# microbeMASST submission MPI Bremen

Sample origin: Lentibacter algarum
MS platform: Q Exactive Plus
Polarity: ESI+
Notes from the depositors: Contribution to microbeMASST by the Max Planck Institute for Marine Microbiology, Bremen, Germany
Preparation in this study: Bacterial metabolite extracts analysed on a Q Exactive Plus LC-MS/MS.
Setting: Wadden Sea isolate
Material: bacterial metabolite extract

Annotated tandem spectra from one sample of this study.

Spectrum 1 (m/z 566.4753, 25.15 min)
57.0703 | 6 <C4H9+>;
67.0545 | 7 <C5H7+>;
69.0702 | 8 <C5H9+>;
76.0396 | 100 <C2H6NO2+>;
81.0700 | 13 <C6H9+>;
83.0857 | 10 <C6H11+>;
95.0856 | 17 <C7H11+>;
97.1014 | 10 <C7H13+>;
109.1010 | 18 <C8H13+>;
121.1006 | 11 <C9H13+>;
123.1166 | 7 <C9H15+>;
135.1164 | 7 <C10H15+>;
149.1317 | 6 <C11H17+>;
249.2189 | 8;
278.2475 | 7 <C18H32NO+>;
282.2782 | 6 <C18H36NO+>;
283.2811 | 8;
298.2367 | 5 <C17H32NO3+>;
310.3048 | 8;
311.3104 | 9;
326.2676 | 11 <C19H36NO3+>;
548.5374 | 6
What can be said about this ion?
C34H64NO5+; most likely C34H63NO5 as [M+H]+. No structure assigned. Likely class: Carboxylic acids and derivatives.
Chance of each structure for C34H63NO5 [M+H]+: CCCCCCCC=CC(CCCCCCC(=O)NCC(=O)O)OC(=O)CCCCCCCCCCCCCC, p=0.20; 2-[8-[(Z)-hexadec-9-enoyl]oxyhexadecanoylamino]acetic acid, CCCCCCC=CCCCCCCCC(=O)OC(CCCCCCCC)CCCCCCC(=O)NCC(=O)O, p=0.05; CCCCCCCC=CCCCCCCCC(=O)OC(CCCCCCC)CCCCCCC(=O)NCC(=O)O, p=0.05; CCCCCC=CCCCCCCCC(=O)OC(CCCCCCCC)CCCCCCCC(=O)NCC(=O)O, p=0.03; not listed, p=0.67

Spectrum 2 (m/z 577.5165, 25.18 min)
55.0548 | 23 <C4H7+>;
57.0704 | 64 <C4H9+>;
67.0546 | 36 <C5H7+>;
69.0703 | 52 <C5H9+>;
71.0859 | 51 <C5H11+>;
81.0701 | 75 <C6H9+>;
83.0857 | 73 <C6H11+>;
85.1013 | 45 <C6H13+>;
93.0700 | 5 <C7H9+>;
95.0856 | 100 <C7H11+>;
97.1013 | 48 <C7H13+>;
99.0800 | 5 <C6H11O+>;
107.0852 | 6 <C8H11+>;
109.1011 | 56 <C8H13+>;
111.1166 | 18 <C8H15+>;
121.1012 | 22 <C9H13+>;
123.1166 | 30 <C9H15+>;
135.1165 | 21 <C10H15+>;
137.1328 | 14 <C10H17+>;
149.1323 | 6 <C11H17+>;
320.3203 | 5;
577.5236 | 19 <precursor>
Which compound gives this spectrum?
Ion formula probably C37H69O4+.

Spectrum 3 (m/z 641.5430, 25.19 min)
70.0655 | 19 <C4H8N+>;
115.0864 | 100 <C5H11N2O+>;
116.0703 | 8 <C5H10NO2+>;
133.0966 | 3;
141.0654 | 2;
145.0603 | 2;
159.0758 | 3;
237.2203 | 3;
347.3040 | 10 <C22H39N2O+>;
365.3145 | 21 <C22H41N2O2+>;
366.2985 | 14 <C22H40NO3+>;
383.3250 | 9 <C22H43N2O3+>;
641.5414 | 2 <precursor>
What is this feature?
C37H73N2O6+; most likely C37H72N2O6 as [M+H]+. No structure assigned. Likely class: Carboxylic acids and derivatives.
Chance of each structure for C37H72N2O6 [M+H]+: CC(C)CCCCCCCCCCCC(CC(=O)NC(CCCN)C(=O)O)OC(=O)CC(O)CCCCCCCCCC(C)C (in silico), p=0.12; CC(C)CCCCCCCCCCCC(O)CC(=O)NC(CCCN)C(=O)OC(CCCCCCCCCC(C)C)CC(=O)O (in silico), p=0.04; not listed, p=0.84
